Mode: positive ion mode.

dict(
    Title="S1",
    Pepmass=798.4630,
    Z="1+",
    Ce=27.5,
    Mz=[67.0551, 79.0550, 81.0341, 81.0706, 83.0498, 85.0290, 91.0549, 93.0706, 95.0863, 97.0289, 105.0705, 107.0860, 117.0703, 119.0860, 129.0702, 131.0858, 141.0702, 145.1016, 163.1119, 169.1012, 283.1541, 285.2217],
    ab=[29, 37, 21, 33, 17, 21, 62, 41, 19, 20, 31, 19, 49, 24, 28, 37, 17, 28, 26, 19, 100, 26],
    ion=["C5H7+", "C6H7+", "C5H5O+", "C6H9+", "C5H7O+", "C4H5O2+", "C7H7+", "C7H9+", "C7H11+", "C5H5O2+", "C8H9+", "C8H11+", "C9H9+", "C9H11+", "C10H9+", "C10H11+", "C11H9+", "C11H13+", "C11H15O+", "C13H13+", "C15H23O5+", "C20H29O+"]
)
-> C41H68NO14+; most likely C41H64O14 as [M+NH4]+. No structure assigned. (p = 0.76).

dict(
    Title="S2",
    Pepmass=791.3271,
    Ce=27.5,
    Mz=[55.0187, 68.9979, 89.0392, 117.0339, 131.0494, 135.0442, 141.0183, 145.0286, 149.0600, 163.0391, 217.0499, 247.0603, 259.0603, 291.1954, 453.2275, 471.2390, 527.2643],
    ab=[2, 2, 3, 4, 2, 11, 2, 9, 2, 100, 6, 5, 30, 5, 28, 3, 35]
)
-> No confident match or formula.

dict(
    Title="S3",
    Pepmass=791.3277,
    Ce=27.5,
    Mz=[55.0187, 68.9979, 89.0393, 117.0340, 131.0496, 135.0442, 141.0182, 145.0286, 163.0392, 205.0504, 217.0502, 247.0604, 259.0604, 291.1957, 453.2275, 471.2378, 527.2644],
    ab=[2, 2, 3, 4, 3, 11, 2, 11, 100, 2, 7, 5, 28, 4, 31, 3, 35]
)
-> No annotation.

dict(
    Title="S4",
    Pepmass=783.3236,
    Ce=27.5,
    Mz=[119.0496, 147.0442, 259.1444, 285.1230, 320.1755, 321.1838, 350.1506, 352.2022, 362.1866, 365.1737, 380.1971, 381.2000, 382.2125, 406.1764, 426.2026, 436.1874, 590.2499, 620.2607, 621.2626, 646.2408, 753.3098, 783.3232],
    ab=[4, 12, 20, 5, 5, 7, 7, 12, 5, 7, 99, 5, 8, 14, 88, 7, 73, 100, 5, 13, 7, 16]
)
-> Unknown.

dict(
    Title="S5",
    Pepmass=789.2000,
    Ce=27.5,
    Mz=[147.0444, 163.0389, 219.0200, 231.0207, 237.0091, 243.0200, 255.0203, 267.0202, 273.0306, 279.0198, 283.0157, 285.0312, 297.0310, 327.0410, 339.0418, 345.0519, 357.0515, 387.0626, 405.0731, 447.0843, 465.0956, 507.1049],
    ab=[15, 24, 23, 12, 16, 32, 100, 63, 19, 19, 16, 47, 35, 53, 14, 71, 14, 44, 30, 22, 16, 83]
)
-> Unassigned.

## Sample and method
Organism listed for the study: Nephrolepis auriculata
Acquired on: Q Exactive
Title: Reference metabolome of Nephrolepis auriculata, several tissues, redundant spectra removed
